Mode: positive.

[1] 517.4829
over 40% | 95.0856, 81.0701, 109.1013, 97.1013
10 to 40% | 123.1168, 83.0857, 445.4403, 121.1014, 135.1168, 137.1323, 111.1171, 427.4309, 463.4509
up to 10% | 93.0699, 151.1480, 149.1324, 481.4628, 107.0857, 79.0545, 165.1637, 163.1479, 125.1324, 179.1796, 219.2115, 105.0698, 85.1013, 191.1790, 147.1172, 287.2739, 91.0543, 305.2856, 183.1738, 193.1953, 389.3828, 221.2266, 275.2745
Likely formula C31H64O5 ([M+H]+, ion C31H65O5+). Class: Fatty Acyls. Eluted at 7.7 min.
Peaks: 79.0545: C6H7+; 81.0701: C6H9+; 83.0857: C6H11+; 93.0699: C7H9+; 95.0856: C7H11+; 97.1013: C7H13+; 107.0857: C8H11+; 109.1013: C8H13+; 111.1171: C8H15+; 121.1014: C9H13+; 123.1168: C9H15+; 125.1324: C9H17+; 135.1168: C10H15+; 137.1323: C10H17+; 149.1324: C11H17+; 151.1480: C11H19+; 163.1479: C12H19+; 165.1637: C12H21+; 179.1796: C13H23+; 219.2115: C16H27+; 427.4309: C31H55+ (loss of H10O5); 445.4403: C31H57O+ (loss of H8O4); 463.4509: C31H59O2+ (loss of 3 H2O); 481.4628: C31H61O3+ (loss of 2 H2O)

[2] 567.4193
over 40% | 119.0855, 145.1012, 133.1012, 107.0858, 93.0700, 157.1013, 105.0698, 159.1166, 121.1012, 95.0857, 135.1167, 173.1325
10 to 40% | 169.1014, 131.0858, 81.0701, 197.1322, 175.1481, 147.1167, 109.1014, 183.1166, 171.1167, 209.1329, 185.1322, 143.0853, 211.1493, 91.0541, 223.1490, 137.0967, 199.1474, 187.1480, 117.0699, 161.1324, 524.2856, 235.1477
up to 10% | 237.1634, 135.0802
Likely formula C40H54O2 ([M+H]+, ion C40H55O2+). Eluted at 7.8 min.
Structure candidates for C40H54O2 [M+H]+, most likely first: Diatoxanthin, CC(C#CC1=C(C)CC(O)CC1(C)C)=CC=CC(C)=CC=CC=C(C)C=CC=C(C)C=CC1=C(C)CC(O)CC1(C)C 0.11; something else 0.89
Peaks: 81.0701: C6H9+; 91.0541: C7H7+; 93.0700: C7H9+; 95.0857: C7H11+; 105.0698: C8H9+; 107.0858: C8H11+; 109.1014: C8H13+; 117.0699: C9H9+; 119.0855: C9H11+; 121.1012: C9H13+; 131.0858: C10H11+; 133.1012: C10H13+; 135.0802: C9H11O+; 135.1167: C10H15+; 137.0967: C9H13O+; 143.0853: C11H11+; 145.1012: C11H13+; 147.1167: C11H15+; 157.1013: C12H13+; 159.1166: C12H15+; 161.1324: C12H17+; 169.1014: C13H13+; 171.1167: C13H15+; 173.1325: C13H17+; 175.1481: C13H19+; 183.1166: C14H15+; 185.1322: C14H17+; 187.1480: C14H19+; 197.1322: C15H17+; 199.1474: C15H19+; 209.1329: C16H17+; 223.1490: C17H19+; 235.1477: C18H19+; 237.1634: C18H21+

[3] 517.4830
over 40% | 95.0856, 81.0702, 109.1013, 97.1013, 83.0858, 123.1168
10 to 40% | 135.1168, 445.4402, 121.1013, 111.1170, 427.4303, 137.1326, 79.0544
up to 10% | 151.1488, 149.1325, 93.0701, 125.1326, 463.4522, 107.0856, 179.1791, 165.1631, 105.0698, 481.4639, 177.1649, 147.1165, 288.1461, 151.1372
Likely formula C31H64O5 ([M+H]+, ion C31H65O5+). Class: Fatty Acyls. Eluted at 7.8 min.
Peaks: 79.0544: C6H7+; 81.0702: C6H9+; 83.0858: C6H11+; 93.0701: C7H9+; 95.0856: C7H11+; 97.1013: C7H13+; 105.0698: C8H9+; 107.0856: C8H11+; 109.1013: C8H13+; 111.1170: C8H15+; 121.1013: C9H13+; 123.1168: C9H15+; 125.1326: C9H17+; 135.1168: C10H15+; 137.1326: C10H17+; 149.1325: C11H17+; 151.1488: C11H19+; 165.1631: C12H21+; 179.1791: C13H23+; 427.4303: C31H55+ (loss of H10O5); 445.4402: C31H57O+ (loss of H8O4); 463.4522: C31H59O2+ (loss of 3 H2O)

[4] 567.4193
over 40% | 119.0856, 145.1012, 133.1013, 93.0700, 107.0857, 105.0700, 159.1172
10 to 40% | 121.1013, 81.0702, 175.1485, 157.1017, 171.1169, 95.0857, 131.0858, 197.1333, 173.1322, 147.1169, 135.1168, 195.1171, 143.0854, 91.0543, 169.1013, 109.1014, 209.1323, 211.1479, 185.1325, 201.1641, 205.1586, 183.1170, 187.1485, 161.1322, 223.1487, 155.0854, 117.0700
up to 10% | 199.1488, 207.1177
The ion is C40H55O2+. Eluted at 7.9 min.
Peaks: 81.0702: C6H9+; 91.0543: C7H7+; 93.0700: C7H9+; 95.0857: C7H11+; 105.0700: C8H9+; 107.0857: C8H11+; 109.1014: C8H13+; 117.0700: C9H9+; 119.0856: C9H11+; 121.1013: C9H13+; 131.0858: C10H11+; 133.1013: C10H13+; 135.1168: C10H15+; 143.0854: C11H11+; 145.1012: C11H13+; 147.1169: C11H15+; 155.0854: C12H11+; 157.1017: C12H13+; 159.1172: C12H15+; 161.1322: C12H17+; 169.1013: C13H13+; 171.1169: C13H15+; 173.1322: C13H17+; 175.1485: C13H19+; 183.1170: C14H15+; 185.1325: C14H17+; 187.1485: C14H19+; 195.1171: C15H15+; 197.1333: C15H17+; 199.1488: C15H19+; 201.1641: C15H21+; 205.1586: C14H21O+; 207.1177: C16H15+; 209.1323: C16H17+; 211.1479: C16H19+; 223.1487: C17H19+

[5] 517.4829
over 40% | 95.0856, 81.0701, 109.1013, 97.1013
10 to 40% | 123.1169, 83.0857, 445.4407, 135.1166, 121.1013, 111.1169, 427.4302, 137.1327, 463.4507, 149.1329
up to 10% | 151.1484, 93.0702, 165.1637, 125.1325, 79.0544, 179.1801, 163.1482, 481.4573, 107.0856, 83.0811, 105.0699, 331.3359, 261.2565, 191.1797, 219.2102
Likely formula C31H64O5 ([M+H]+, ion C31H65O5+). Class: Fatty Acyls. Eluted at 7.9 min.
Peaks: 79.0544: C6H7+; 81.0701: C6H9+; 83.0857: C6H11+; 93.0702: C7H9+; 95.0856: C7H11+; 97.1013: C7H13+; 107.0856: C8H11+; 109.1013: C8H13+; 111.1169: C8H15+; 121.1013: C9H13+; 123.1169: C9H15+; 125.1325: C9H17+; 135.1166: C10H15+; 137.1327: C10H17+; 149.1329: C11H17+; 151.1484: C11H19+; 163.1482: C12H19+; 165.1637: C12H21+; 179.1801: C13H23+; 427.4302: C31H55+ (loss of H10O5); 445.4407: C31H57O+ (loss of H8O4); 463.4507: C31H59O2+ (loss of 3 H2O)

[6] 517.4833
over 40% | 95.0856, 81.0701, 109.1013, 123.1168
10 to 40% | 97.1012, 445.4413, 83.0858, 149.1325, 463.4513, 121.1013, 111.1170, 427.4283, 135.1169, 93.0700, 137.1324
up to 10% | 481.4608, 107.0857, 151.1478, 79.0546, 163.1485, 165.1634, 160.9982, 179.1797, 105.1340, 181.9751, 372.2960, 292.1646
Likely formula C31H64O5 ([M+H]+, ion C31H65O5+). Class: Fatty Acyls. Eluted at 8.0 min.
Peaks: 79.0546: C6H7+; 81.0701: C6H9+; 83.0858: C6H11+; 93.0700: C7H9+; 95.0856: C7H11+; 97.1012: C7H13+; 107.0857: C8H11+; 109.1013: C8H13+; 111.1170: C8H15+; 121.1013: C9H13+; 123.1168: C9H15+; 135.1169: C10H15+; 137.1324: C10H17+; 149.1325: C11H17+; 151.1478: C11H19+; 163.1485: C12H19+; 165.1634: C12H21+; 179.1797: C13H23+; 445.4413: C31H57O+ (loss of H8O4); 463.4513: C31H59O2+ (loss of 3 H2O); 481.4608: C31H61O3+ (loss of 2 H2O)

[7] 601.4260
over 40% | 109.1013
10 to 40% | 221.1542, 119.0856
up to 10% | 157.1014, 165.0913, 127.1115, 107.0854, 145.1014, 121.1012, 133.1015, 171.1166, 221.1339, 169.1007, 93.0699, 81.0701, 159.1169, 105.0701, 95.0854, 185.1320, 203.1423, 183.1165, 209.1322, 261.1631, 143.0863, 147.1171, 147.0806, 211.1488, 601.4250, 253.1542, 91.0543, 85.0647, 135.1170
The ion is C40H57O4+. Eluted at 8.1 min.
Peaks: 81.0701: C6H9+; 93.0699: C7H9+; 105.0701: C8H9+; 107.0854: C8H11+; 109.1013: C8H13+; 119.0856: C9H11+; 121.1012: C9H13+; 127.1115: C8H15O+; 133.1015: C10H13+; 145.1014: C11H13+; 157.1014: C12H13+; 159.1169: C12H15+; 165.0913: C10H13O2+; 169.1007: C13H13+; 171.1166: C13H15+; 221.1542: C14H21O2+; 601.4250: precursor

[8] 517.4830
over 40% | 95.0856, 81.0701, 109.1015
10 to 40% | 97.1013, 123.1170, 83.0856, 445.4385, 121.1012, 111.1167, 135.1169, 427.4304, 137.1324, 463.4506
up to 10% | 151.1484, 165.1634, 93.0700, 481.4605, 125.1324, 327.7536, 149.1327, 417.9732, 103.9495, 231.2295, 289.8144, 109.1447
Likely formula C31H64O5 ([M+H]+, ion C31H65O5+). Eluted at 8.1 min.
Peaks: 81.0701: C6H9+; 83.0856: C6H11+; 93.0700: C7H9+; 95.0856: C7H11+; 97.1013: C7H13+; 109.1015: C8H13+; 111.1167: C8H15+; 121.1012: C9H13+; 123.1170: C9H15+; 125.1324: C9H17+; 135.1169: C10H15+; 137.1324: C10H17+; 149.1327: C11H17+; 151.1484: C11H19+; 165.1634: C12H21+; 427.4304: C31H55+ (loss of H10O5); 463.4506: C31H59O2+ (loss of 3 H2O); 481.4605: C31H61O3+ (loss of 2 H2O)

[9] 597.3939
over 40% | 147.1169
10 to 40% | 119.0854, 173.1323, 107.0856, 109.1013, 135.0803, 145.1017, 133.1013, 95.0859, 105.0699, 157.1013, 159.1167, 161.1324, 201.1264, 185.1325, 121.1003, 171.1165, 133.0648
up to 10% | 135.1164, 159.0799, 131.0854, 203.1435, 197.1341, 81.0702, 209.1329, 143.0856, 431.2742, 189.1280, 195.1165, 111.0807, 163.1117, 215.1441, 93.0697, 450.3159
The ion is C40H53O4+. Class: Prenol lipids. Eluted at 8.2 min.
Peaks: 81.0702: C6H9+; 93.0697: C7H9+; 95.0859: C7H11+; 105.0699: C8H9+; 107.0856: C8H11+; 109.1013: C8H13+; 111.0807: C7H11O+; 119.0854: C9H11+; 121.1003: C9H13+; 131.0854: C10H11+; 133.0648: C9H9O+; 133.1013: C10H13+; 135.0803: C9H11O+; 135.1164: C10H15+; 143.0856: C11H11+; 145.1017: C11H13+; 147.1169: C11H15+; 157.1013: C12H13+; 159.0799: C11H11O+; 159.1167: C12H15+; 161.1324: C12H17+; 163.1117: C11H15O+; 171.1165: C13H15+; 173.1323: C13H17+; 185.1325: C14H17+; 189.1280: C13H17O+; 195.1165: C15H15+; 203.1435: C14H19O+; 209.1329: C16H17+; 215.1441: C15H19O+

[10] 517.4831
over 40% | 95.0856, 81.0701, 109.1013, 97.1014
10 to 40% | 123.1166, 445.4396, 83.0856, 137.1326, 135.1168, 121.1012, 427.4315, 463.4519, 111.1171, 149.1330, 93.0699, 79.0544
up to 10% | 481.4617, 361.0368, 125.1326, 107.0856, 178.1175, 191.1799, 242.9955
Likely formula C31H64O5 ([M+H]+, ion C31H65O5+). Eluted at 8.2 min.
Peaks: 79.0544: C6H7+; 81.0701: C6H9+; 83.0856: C6H11+; 93.0699: C7H9+; 95.0856: C7H11+; 97.1014: C7H13+; 107.0856: C8H11+; 109.1013: C8H13+; 111.1171: C8H15+; 121.1012: C9H13+; 123.1166: C9H15+; 125.1326: C9H17+; 135.1168: C10H15+; 137.1326: C10H17+; 149.1330: C11H17+; 191.1799: C14H23+; 427.4315: C31H55+ (loss of H10O5); 445.4396: C31H57O+ (loss of H8O4); 463.4519: C31H59O2+ (loss of 3 H2O); 481.4617: C31H61O3+ (loss of 2 H2O)

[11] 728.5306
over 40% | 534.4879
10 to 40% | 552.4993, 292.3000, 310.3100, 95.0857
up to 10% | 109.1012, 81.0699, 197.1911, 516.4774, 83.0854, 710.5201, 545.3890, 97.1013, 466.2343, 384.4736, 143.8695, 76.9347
Ion formula probably C40H74NO10+. Eluted at 8.2 min.
Peaks: 81.0699: C6H9+; 83.0854: C6H11+; 95.0857: C7H11+; 109.1012: C8H13+; 197.1911: C13H25O+; 292.3000: C20H38N+; 310.3100: C20H40NO+; 516.4774: C34H62NO2+; 534.4879: C34H64NO3+ (loss of C6H10O7); 552.4993: C34H66NO4+ (loss of C6H8O6)

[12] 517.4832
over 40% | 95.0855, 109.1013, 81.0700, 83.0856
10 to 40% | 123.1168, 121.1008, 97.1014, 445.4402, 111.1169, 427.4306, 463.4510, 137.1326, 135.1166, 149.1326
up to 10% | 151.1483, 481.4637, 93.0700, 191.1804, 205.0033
Likely formula C31H64O5 ([M+H]+, ion C31H65O5+). Eluted at 8.3 min.
Peaks: 81.0700: C6H9+; 83.0856: C6H11+; 93.0700: C7H9+; 95.0855: C7H11+; 97.1014: C7H13+; 109.1013: C8H13+; 111.1169: C8H15+; 121.1008: C9H13+; 123.1168: C9H15+; 135.1166: C10H15+; 137.1326: C10H17+; 149.1326: C11H17+; 151.1483: C11H19+; 191.1804: C14H23+; 427.4306: C31H55+ (loss of H10O5); 445.4402: C31H57O+ (loss of H8O4); 463.4510: C31H59O2+ (loss of 3 H2O); 481.4637: C31H61O3+ (loss of 2 H2O)

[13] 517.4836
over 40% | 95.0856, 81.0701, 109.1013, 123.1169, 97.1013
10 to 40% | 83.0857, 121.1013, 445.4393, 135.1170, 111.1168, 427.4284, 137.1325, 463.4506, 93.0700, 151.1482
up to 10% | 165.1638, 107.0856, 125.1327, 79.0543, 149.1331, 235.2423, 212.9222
Likely formula C31H64O5 ([M+H]+, ion C31H65O5+). Eluted at 8.3 min.
Peaks: 79.0543: C6H7+; 81.0701: C6H9+; 83.0857: C6H11+; 93.0700: C7H9+; 95.0856: C7H11+; 97.1013: C7H13+; 107.0856: C8H11+; 109.1013: C8H13+; 111.1168: C8H15+; 121.1013: C9H13+; 123.1169: C9H15+; 125.1327: C9H17+; 135.1170: C10H15+; 137.1325: C10H17+; 149.1331: C11H17+; 151.1482: C11H19+; 165.1638: C12H21+; 235.2423: C17H31+; 427.4284: C31H55+ (loss of H10O5); 445.4393: C31H57O+ (loss of H8O4); 463.4506: C31H59O2+ (loss of 3 H2O)

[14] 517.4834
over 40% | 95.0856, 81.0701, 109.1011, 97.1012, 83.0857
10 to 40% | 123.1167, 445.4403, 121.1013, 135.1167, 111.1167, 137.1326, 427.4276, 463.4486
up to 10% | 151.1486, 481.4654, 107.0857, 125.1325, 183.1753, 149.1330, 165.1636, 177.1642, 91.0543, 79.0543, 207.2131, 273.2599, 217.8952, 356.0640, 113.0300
Likely formula C31H64O5 ([M+H]+, ion C31H65O5+). Class: Fatty Acyls. Eluted at 8.5 min.
Peaks: 79.0543: C6H7+; 81.0701: C6H9+; 83.0857: C6H11+; 91.0543: C7H7+; 95.0856: C7H11+; 97.1012: C7H13+; 107.0857: C8H11+; 109.1011: C8H13+; 111.1167: C8H15+; 121.1013: C9H13+; 123.1167: C9H15+; 125.1325: C9H17+; 135.1167: C10H15+; 137.1326: C10H17+; 149.1330: C11H17+; 151.1486: C11H19+; 165.1636: C12H21+; 177.1642: C13H21+; 183.1753: C12H23O+; 445.4403: C31H57O+ (loss of H8O4)

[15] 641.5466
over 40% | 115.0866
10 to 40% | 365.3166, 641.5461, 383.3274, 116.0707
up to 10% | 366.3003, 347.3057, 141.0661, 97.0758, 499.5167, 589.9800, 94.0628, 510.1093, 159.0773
Likely formula C37H72N2O6 ([M+H]+, ion C37H73N2O6+). Class: Carboxylic acids and derivatives. Eluted at 8.8 min.
Structure candidates for C37H72N2O6 [M+H]+, most likely first: CC(C)CCCCCCCCCCCC(CC(=O)NC(CCCN)C(=O)O)OC(=O)CC(O)CCCCCCCCCC(C)C (in silico) 0.12; CC(C)CCCCCCCCCCCC(O)CC(=O)NC(CCCN)C(=O)OC(CCCCCCCCCC(C)C)CC(=O)O (in silico) 0.04; something else 0.84
Peaks: 115.0866: C5H11N2O+; 116.0707: C5H10NO2+; 347.3057: C22H39N2O+; 365.3166: C22H41N2O2+; 366.3003: C22H40NO3+; 383.3274: C22H43N2O3+; 641.5461: precursor

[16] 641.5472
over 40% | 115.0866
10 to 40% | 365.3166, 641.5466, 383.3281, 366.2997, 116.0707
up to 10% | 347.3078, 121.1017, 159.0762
Likely formula C37H72N2O6 ([M+H]+, ion C37H73N2O6+). Class: Carboxylic acids and derivatives. Eluted at 8.9 min.
Structure candidates for C37H72N2O6 [M+H]+, most likely first: CC(C)CCCCCCCCCCCC(CC(=O)NC(CCCN)C(=O)O)OC(=O)CC(O)CCCCCCCCCC(C)C (in silico) 0.12; CC(C)CCCCCCCCCCCC(O)CC(=O)NC(CCCN)C(=O)OC(CCCCCCCCCC(C)C)CC(=O)O (in silico) 0.04; something else 0.84
Peaks: 115.0866: C5H11N2O+; 116.0707: C5H10NO2+; 365.3166: C22H41N2O2+; 366.2997: C22H40NO3+; 383.3281: C22H43N2O3+; 641.5466: precursor

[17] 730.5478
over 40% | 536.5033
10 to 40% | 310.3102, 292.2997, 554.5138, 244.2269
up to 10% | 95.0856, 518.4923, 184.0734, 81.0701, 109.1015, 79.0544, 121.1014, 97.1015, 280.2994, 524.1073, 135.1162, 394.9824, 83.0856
Likely formula C40H75NO10 ([M+H]+, ion C40H76NO10+). Class: Sphingolipids. Eluted at 8.9 min.
Structure candidates for C40H75NO10 [M+H]+, most likely first: CCCCCCC=CCCCCCCCCCC(O)C(COC1OC(C(=O)O)C(O)C(O)C1O)NC(=O)C(O)CCCCCCCCCCCC 0.45; something else 0.55
Peaks: 81.0701: C6H9+; 95.0856: C7H11+; 109.1015: C8H13+; 244.2269: C14H30NO2+; 292.2997: C20H38N+; 310.3102: C20H40NO+; 518.4923: C34H64NO2+; 536.5033: C34H66NO3+ (loss of C6H10O7); 554.5138: C34H68NO4+ (loss of C6H8O6)

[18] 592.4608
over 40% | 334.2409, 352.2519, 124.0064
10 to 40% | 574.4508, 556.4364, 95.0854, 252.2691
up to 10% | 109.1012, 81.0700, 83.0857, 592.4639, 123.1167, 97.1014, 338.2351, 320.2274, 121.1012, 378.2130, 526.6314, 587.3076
Likely formula C32H65NO6S ([M+H]+, ion C32H66NO6S+). Class: Fatty Acyls. Eluted at 9.0 min.
Structure candidates for C32H65NO6S [M+H]+, most likely first: CC(C)CCCCCCCCCCCC(O)C(CS(=O)(=O)O)NC(=O)C(O)CCCCCCCCCCC(C)C 0.19; CCCCCCCCCCCCCCC(O)C(CS(=O)(=O)O)NC(=O)C(O)CCCCCCCCCCCCC 0.03; something else 0.78
Peaks: 81.0700: C6H9+; 83.0857: C6H11+; 95.0854: C7H11+; 97.1014: C7H13+; 109.1012: C8H13+; 123.1167: C9H15+; 124.0064: C2H6NO3S+; 252.2691: C17H34N+; 334.2409: C17H36NO3S+; 352.2519: C17H38NO4S+; 574.4508: C32H64NO5S+ (loss of H2O); 592.4639: precursor

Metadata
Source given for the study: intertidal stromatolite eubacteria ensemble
MS platform: Q Exactive
Preparation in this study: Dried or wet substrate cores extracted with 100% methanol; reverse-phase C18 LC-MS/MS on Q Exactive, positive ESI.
Sample: method: C18 reverse phase, positive ESI, Q Exactive; core depth: 0-1cm; material: stromatolite substrate core; extract: methanol (100%); setting: Middle of pool; time: day 2
Data set: South African (Nov 2018) and San Diego (Jan 2019) stromatolites tissue/substrate only ESI+
MassIVE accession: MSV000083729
